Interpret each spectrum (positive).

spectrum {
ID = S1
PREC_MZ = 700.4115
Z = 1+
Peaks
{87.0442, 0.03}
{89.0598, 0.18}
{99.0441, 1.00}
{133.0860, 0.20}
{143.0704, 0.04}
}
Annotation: Ion C32H62NO15+, likely [M+NH4]+ of C32H58O15; structure open. Likely class: Carboxylic acids and derivatives. Retention 520 s.
Assigned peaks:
89.0598 C4H9O2+
99.0441 C5H7O2+
133.0860 C6H13O3+
143.0704 C7H11O3+

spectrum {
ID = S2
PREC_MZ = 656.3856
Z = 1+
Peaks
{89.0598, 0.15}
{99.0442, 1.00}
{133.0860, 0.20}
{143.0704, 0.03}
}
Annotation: Ion C30H58NO14+, likely [M+NH4]+ of C30H54O14; structure open. Likely class: Carboxylic acids and derivatives. Retention 521 s.
Assigned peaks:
89.0598 C4H9O2+
99.0442 C5H7O2+
133.0860 C6H13O3+

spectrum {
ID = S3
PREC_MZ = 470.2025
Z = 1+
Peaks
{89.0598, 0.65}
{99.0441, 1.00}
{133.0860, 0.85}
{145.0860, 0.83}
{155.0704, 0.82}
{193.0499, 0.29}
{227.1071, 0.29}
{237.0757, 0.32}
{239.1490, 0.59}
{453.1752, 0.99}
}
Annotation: Ion C22H32NO10+, likely [M+NH4]+ of C22H28O10; structure open. Retention 523 s.
Candidates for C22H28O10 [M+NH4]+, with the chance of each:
O=C1CCCCC(=O)OCCOCCOC(=O)c2ccccc2C(=O)OCCOCCO1 (0.11)
O=C1CCCCC(=O)OCCOCCOC(=O)c2cccc(c2)C(=O)OCCOCCO1 (0.05)
none of these (0.84)
Assigned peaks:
89.0598 C4H9O2+
99.0441 C5H7O2+
133.0860 C6H13O3+
145.0860 C7H13O3+
155.0704 C8H11O3+
193.0499 C10H9O4+
227.1071 C15H15O2+
237.0757 C12H13O5+
239.1490 C10H23O6+
453.1752 C22H29O10+

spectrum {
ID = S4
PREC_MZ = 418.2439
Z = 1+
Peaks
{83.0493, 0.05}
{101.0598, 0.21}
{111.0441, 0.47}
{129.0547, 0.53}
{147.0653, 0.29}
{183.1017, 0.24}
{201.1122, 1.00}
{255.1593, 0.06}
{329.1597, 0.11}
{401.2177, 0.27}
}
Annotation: Level 3: C20H32O8 | [M+NH4]+ | (AA-BD)2 cylic or isomer | C1CCOC(=O)CCCCC(=O)OCCCCOC(=O)CCCCC(=O)OC1. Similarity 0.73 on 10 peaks. Retention 526 s.
Assigned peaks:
83.0493 C5H7O+
101.0598 C5H9O2+
111.0441 C6H7O2+
129.0547 C6H9O3+
147.0653 C6H11O4+
183.1017 C10H15O3+
201.1122 C10H17O4+
255.1593 C14H23O4+
401.2177 C20H33O8+

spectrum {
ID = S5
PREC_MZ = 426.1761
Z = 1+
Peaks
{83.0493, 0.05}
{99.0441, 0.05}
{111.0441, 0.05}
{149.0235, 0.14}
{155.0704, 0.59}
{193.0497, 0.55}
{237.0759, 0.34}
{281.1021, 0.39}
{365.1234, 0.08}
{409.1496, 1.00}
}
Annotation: Ion C20H28NO9+, likely [M+NH4]+ of C20H24O9; structure open. Likely class: Carboxylic acids and derivatives. Retention 527 s.
Candidates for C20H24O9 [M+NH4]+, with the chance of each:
O=C1CCCCC(=O)OCCOC(=O)c2cccc(c2)C(=O)OCCOCCO1 (0.10)
O=C1CCCCC(=O)OCCOC(=O)c2ccccc2C(=O)OCCOCCO1 (0.05)
none of these (0.85)
Assigned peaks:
83.0493 C5H7O+
99.0441 C5H7O2+
111.0441 C6H7O2+
149.0235 C8H5O3+
155.0704 C8H11O3+
193.0497 C10H9O4+
237.0759 C12H13O5+
281.1021 C14H17O6+
365.1234 C18H21O8+
409.1496 C20H25O9+

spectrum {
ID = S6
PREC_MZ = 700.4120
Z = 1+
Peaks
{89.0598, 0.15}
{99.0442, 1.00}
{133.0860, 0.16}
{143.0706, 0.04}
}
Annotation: Ion C32H62NO15+, likely [M+NH4]+ of C32H58O15; structure open. Retention 527 s.
Assigned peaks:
89.0598 C4H9O2+
99.0442 C5H7O2+
133.0860 C6H13O3+

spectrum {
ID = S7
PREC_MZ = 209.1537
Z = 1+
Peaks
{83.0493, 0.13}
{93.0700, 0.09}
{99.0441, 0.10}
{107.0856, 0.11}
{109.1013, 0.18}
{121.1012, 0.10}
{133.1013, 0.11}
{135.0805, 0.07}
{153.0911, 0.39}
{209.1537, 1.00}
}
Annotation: Composition C13H21O2+; not identified further. Retention 530 s.
Assigned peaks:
83.0493 C5H7O+
93.0700 C7H9+
99.0441 C5H7O2+
107.0856 C8H11+
109.1013 C8H13+
121.1012 C9H13+
133.1013 C10H13+
135.0805 C9H11O+
153.0911 C9H13O2+
209.1537 precursor

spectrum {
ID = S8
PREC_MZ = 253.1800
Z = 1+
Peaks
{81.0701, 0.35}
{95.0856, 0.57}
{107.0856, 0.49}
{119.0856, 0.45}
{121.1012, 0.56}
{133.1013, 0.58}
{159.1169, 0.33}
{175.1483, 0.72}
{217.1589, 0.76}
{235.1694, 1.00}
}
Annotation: Ion C15H25O3+, likely [M+H]+ of C15H24O3; structure open. Retention 531 s.
Assigned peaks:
81.0701 C6H9+
95.0856 C7H11+
107.0856 C8H11+
119.0856 C9H11+
121.1012 C9H13+
133.1013 C10H13+
159.1169 C12H15+
175.1483 C13H19+
217.1589 C15H21O+
235.1694 C15H23O2+

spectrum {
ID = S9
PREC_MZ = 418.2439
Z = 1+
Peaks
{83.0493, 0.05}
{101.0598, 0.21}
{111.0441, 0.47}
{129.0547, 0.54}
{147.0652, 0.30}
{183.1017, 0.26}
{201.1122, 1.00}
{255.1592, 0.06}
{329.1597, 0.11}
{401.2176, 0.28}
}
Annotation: [M+NH4]+ of C20H32O8. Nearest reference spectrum (AA-BD)2 cylic, O=C1CCCCC(=O)OCCCCOC(=O)CCCCC(=O)OCCCCO1; the fit is partial, so an isomer is as likely. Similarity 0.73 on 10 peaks. Retention 532 s.
Assigned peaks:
83.0493 C5H7O+
101.0598 C5H9O2+
111.0441 C6H7O2+
129.0547 C6H9O3+
147.0652 C6H11O4+
183.1017 C10H15O3+
201.1122 C10H17O4+
255.1592 C14H23O4+
401.2176 C20H33O8+

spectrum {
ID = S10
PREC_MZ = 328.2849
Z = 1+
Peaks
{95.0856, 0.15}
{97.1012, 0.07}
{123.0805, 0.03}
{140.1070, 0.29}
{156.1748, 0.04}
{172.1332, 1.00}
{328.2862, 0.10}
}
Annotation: Composition C19H38NO3+; not identified further. Retention 533 s.
Assigned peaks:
95.0856 C7H11+
97.1012 C7H13+
140.1070 C8H14NO+
156.1748 C10H22N+
172.1332 C9H18NO2+
328.2862 precursor

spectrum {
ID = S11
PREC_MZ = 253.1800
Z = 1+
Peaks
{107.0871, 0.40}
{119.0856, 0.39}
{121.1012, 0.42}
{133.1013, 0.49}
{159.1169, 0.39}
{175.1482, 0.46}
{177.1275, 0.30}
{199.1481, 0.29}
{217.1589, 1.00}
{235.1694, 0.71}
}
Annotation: Ion C15H25O3+, likely [M+H]+ of C15H24O3; structure open. Retention 537 s.
Assigned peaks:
119.0856 C9H11+
121.1012 C9H13+
133.1013 C10H13+
159.1169 C12H15+
175.1482 C13H19+
177.1275 C12H17O+
199.1481 C15H19+
217.1589 C15H21O+
235.1694 C15H23O2+

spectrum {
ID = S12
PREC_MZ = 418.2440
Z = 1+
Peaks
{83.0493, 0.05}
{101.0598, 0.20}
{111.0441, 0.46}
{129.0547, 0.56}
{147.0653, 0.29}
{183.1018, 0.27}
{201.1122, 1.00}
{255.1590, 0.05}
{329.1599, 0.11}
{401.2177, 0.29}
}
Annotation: [M+NH4]+ of C20H32O8. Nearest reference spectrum (AA-BD)2 cylic, O=C1CCCCC(=O)OCCCCOC(=O)CCCCC(=O)OCCCCO1; the fit is partial, so an isomer is as likely. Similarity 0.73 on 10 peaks. Retention 538 s.
Assigned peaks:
83.0493 C5H7O+
101.0598 C5H9O2+
111.0441 C6H7O2+
129.0547 C6H9O3+
147.0653 C6H11O4+
183.1018 C10H15O3+
201.1122 C10H17O4+
255.1590 C14H23O4+
401.2177 C20H33O8+

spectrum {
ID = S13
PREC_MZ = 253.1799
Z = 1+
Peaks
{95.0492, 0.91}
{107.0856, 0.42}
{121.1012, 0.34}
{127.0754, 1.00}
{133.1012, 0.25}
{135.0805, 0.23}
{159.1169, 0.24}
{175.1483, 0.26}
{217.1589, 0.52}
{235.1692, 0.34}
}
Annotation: Ion C15H25O3+, likely [M+H]+ of C15H24O3; structure open. Retention 543 s.
Assigned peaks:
95.0492 C6H7O+
107.0856 C8H11+
121.1012 C9H13+
127.0754 C7H11O2+
133.1012 C10H13+
135.0805 C9H11O+
159.1169 C12H15+
175.1483 C13H19+
217.1589 C15H21O+
235.1692 C15H23O2+

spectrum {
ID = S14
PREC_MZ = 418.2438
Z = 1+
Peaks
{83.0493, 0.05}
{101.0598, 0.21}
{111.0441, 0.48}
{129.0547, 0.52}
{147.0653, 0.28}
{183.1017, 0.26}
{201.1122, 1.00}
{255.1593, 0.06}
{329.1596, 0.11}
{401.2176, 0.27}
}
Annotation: Tentative: (AA-BD)2 cylic (C20H32O8, [M+NH4]+), O=C1CCCCC(=O)OCCCCOC(=O)CCCCC(=O)OCCCCO1, or a close isomer. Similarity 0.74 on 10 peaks. Retention 544 s.
Assigned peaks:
83.0493 C5H7O+
101.0598 C5H9O2+
111.0441 C6H7O2+
129.0547 C6H9O3+
147.0653 C6H11O4+
183.1017 C10H15O3+
201.1122 C10H17O4+
255.1593 C14H23O4+
401.2176 C20H33O8+

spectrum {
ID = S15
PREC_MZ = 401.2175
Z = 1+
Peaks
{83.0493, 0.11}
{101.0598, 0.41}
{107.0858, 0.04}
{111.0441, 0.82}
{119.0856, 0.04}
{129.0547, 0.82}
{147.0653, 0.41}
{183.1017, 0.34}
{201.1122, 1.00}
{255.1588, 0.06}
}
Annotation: Composition C20H33O8+; not identified further. Likely class: Carboxylic acids and derivatives. Retention 545 s.
Assigned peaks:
83.0493 C5H7O+
101.0598 C5H9O2+
107.0858 C8H11+
111.0441 C6H7O2+
119.0856 C9H11+
129.0547 C6H9O3+
147.0653 C6H11O4+
183.1017 C10H15O3+
201.1122 C10H17O4+
255.1588 C14H23O4+

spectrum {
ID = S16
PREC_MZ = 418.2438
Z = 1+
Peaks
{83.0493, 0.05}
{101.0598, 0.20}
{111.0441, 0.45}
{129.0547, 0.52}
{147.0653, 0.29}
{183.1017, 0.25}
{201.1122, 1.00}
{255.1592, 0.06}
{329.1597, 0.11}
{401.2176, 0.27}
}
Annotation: [M+NH4]+ of C20H32O8. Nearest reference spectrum (AA-BD)2 cylic, O=C1CCCCC(=O)OCCCCOC(=O)CCCCC(=O)OCCCCO1; the fit is partial, so an isomer is as likely. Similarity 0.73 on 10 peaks. Retention 551 s.
Assigned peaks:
83.0493 C5H7O+
101.0598 C5H9O2+
111.0441 C6H7O2+
129.0547 C6H9O3+
147.0653 C6H11O4+
183.1017 C10H15O3+
201.1122 C10H17O4+
255.1592 C14H23O4+
401.2176 C20H33O8+

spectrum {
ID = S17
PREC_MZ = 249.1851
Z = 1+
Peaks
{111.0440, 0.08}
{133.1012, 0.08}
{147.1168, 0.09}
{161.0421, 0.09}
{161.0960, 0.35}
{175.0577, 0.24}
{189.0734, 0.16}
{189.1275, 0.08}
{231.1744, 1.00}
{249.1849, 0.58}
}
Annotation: Composition C16H25O2+; not identified further. Retention 553 s.
Assigned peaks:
111.0440 C6H7O2+
133.1012 C10H13+
147.1168 C11H15+
161.0960 C11H13O+
189.1275 C13H17O+
231.1744 C16H23O+
249.1849 precursor

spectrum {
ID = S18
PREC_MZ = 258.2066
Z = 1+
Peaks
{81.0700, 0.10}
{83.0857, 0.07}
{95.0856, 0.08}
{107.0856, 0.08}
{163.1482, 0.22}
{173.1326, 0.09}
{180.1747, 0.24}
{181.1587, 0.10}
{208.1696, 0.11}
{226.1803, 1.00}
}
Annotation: Composition C14H28NO3+; not identified further. Retention 556 s.
Assigned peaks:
81.0700 C6H9+
83.0857 C6H11+
95.0856 C7H11+
107.0856 C8H11+
163.1482 C12H19+
173.1326 C13H17+
180.1747 C12H22N+
181.1587 C12H21O+
208.1696 C13H22NO+
226.1803 C13H24NO2+

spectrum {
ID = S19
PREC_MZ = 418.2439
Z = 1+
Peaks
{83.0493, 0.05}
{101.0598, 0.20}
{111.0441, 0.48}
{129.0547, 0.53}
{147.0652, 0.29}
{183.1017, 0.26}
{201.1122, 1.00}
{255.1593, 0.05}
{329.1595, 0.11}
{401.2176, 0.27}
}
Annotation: Tentative: (AA-BD)2 cylic (C20H32O8, [M+NH4]+), O=C1CCCCC(=O)OCCCCOC(=O)CCCCC(=O)OCCCCO1, or a close isomer. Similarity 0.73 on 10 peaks. Retention 557 s.
Assigned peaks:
83.0493 C5H7O+
101.0598 C5H9O2+
111.0441 C6H7O2+
129.0547 C6H9O3+
147.0652 C6H11O4+
183.1017 C10H15O3+
201.1122 C10H17O4+
255.1593 C14H23O4+
401.2176 C20H33O8+

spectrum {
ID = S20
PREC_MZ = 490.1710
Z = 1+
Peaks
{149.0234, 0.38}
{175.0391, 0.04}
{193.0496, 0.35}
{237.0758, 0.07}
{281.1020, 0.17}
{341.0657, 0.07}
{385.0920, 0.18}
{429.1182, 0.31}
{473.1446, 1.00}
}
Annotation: Ion C24H28NO10+, likely [M+NH4]+ of C24H24O10; structure open. Likely class: Carboxylic acids and derivatives. Retention 558 s.
Candidates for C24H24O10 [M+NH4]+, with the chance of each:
O=C1OCCOCCOC(=O)c2ccc(cc2)C(=O)OCCOCCOC(=O)c2ccc1cc2 (0.22)
O=C1OCCOCCOC(=O)c2cccc(c2)C(=O)OCCOCCOC(=O)c2cccc1c2 (0.13)
O=C1OCCOCCOC(=O)c2ccccc2C(=O)OCCOCCOC(=O)c2ccccc21 (0.05)
none of these (0.60)
Assigned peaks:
149.0234 C8H5O3+
193.0496 C10H9O4+
237.0758 C12H13O5+
281.1020 C14H17O6+
341.0657 C18H13O7+
385.0920 C20H17O8+
429.1182 C22H21O9+
473.1446 C24H25O10+

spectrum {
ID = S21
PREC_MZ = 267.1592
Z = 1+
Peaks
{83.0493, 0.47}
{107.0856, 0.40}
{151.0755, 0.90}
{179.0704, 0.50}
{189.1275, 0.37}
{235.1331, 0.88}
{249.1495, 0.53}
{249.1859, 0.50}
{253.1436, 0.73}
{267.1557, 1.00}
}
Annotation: No confident match or formula. Retention 560 s.

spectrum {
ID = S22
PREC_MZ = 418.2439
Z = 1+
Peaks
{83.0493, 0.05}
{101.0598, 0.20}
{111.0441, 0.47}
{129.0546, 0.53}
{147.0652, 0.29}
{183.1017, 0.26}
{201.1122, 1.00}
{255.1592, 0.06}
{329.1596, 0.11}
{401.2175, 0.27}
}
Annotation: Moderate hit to (AA-BD)2 cylic, O=C1CCCCC(=O)OCCCCOC(=O)CCCCC(=O)OCCCCO1; C20H32O8 as [M+NH4]+. The formula is firmer than the structure. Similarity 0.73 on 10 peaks. Retention 563 s.
Assigned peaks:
83.0493 C5H7O+
101.0598 C5H9O2+
111.0441 C6H7O2+
129.0546 C6H9O3+
147.0652 C6H11O4+
183.1017 C10H15O3+
201.1122 C10H17O4+
255.1592 C14H23O4+
401.2175 C20H33O8+

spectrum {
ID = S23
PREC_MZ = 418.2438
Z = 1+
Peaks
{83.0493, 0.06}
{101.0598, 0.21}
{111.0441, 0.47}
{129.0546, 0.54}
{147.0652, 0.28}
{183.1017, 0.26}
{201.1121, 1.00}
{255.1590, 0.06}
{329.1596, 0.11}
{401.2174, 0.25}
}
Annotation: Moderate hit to (AA-BD)2 cylic, O=C1CCCCC(=O)OCCCCOC(=O)CCCCC(=O)OCCCCO1; C20H32O8 as [M+NH4]+. The formula is firmer than the structure. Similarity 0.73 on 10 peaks. Retention 568 s.
Assigned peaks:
83.0493 C5H7O+
101.0598 C5H9O2+
111.0441 C6H7O2+
129.0546 C6H9O3+
147.0652 C6H11O4+
183.1017 C10H15O3+
201.1121 C10H17O4+
255.1590 C14H23O4+
401.2174 C20H33O8+

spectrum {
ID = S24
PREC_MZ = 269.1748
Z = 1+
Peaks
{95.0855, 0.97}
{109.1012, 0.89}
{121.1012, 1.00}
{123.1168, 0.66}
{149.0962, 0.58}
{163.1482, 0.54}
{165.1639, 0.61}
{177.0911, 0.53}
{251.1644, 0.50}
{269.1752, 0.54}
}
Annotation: Ion C15H25O4+, likely [M+H]+ of C15H24O4; structure open. Retention 568 s.
Assigned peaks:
95.0855 C7H11+
109.1012 C8H13+
121.1012 C9H13+
123.1168 C9H15+
149.0962 C10H13O+
163.1482 C12H19+
165.1639 C12H21+
251.1644 C15H23O3+
269.1752 precursor

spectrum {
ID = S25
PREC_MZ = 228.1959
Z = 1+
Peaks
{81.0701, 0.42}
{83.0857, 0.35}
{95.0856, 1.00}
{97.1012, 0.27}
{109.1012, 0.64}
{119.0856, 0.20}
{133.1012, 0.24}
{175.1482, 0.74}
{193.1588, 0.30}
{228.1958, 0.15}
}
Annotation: Composition C13H26NO2+; not identified further. Retention 569 s.
Assigned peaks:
81.0701 C6H9+
83.0857 C6H11+
95.0856 C7H11+
97.1012 C7H13+
109.1012 C8H13+
119.0856 C9H11+
133.1012 C10H13+
175.1482 C13H19+
193.1588 C13H21O+
228.1958 precursor

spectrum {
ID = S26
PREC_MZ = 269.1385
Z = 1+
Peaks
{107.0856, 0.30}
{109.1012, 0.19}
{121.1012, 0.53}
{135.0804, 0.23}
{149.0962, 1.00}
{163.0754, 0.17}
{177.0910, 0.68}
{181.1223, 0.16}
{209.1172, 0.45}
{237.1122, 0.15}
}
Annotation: Composition C14H21O5+; not identified further. Retention 573 s.
Assigned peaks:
107.0856 C8H11+
109.1012 C8H13+
121.1012 C9H13+
135.0804 C9H11O+
149.0962 C10H13O+
163.0754 C10H11O2+
177.0910 C11H13O2+
181.1223 C11H17O2+
209.1172 C12H17O3+
237.1122 C13H17O4+

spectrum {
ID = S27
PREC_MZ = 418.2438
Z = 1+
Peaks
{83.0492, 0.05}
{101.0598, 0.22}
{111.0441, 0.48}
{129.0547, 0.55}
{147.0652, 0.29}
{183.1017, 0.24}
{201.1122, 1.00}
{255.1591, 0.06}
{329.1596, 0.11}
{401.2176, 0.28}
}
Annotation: Composition C20H36NO8+; not identified further. Retention 574 s.
Assigned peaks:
83.0492 C5H7O+
101.0598 C5H9O2+
111.0441 C6H7O2+
129.0547 C6H9O3+
147.0652 C6H11O4+
183.1017 C10H15O3+
201.1122 C10H17O4+
255.1591 C14H23O4+
329.1596 C16H25O7+
401.2176 C20H33O8+

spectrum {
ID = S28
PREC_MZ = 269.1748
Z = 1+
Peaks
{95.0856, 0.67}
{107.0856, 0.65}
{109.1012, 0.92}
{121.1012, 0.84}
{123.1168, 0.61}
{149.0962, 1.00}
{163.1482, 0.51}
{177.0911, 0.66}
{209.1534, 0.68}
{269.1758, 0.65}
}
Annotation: Ion C15H25O4+, likely [M+H]+ of C15H24O4; structure open. Retention 575 s.
Assigned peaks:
95.0856 C7H11+
107.0856 C8H11+
109.1012 C8H13+
121.1012 C9H13+
123.1168 C9H15+
149.0962 C10H13O+
163.1482 C12H19+
209.1534 C13H21O2+
269.1758 precursor

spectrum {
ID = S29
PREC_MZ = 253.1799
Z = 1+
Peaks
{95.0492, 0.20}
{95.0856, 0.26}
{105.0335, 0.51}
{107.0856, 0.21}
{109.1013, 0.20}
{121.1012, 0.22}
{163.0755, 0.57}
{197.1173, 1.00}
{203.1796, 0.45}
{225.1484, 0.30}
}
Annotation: Composition C15H25O3+; not identified further. Retention 577 s.
Assigned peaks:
95.0492 C6H7O+
95.0856 C7H11+
105.0335 C7H5O+
107.0856 C8H11+
109.1013 C8H13+
121.1012 C9H13+
197.1173 C11H17O3+
225.1484 C13H21O3+

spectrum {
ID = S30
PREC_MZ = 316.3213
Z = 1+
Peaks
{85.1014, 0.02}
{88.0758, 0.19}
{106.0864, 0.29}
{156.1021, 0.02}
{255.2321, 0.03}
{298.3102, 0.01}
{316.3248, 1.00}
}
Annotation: No annotation. Retention 580 s.

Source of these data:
Source given for the study: environmental samples
MS platform: Q Exactive
Study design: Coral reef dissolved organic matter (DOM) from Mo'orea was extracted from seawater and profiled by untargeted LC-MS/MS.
Material: seawater DOM (PPL extract)
Method: Q Exactive LC-MS/MS, PPL extract
Setting: coral reef, Mo'orea
Project: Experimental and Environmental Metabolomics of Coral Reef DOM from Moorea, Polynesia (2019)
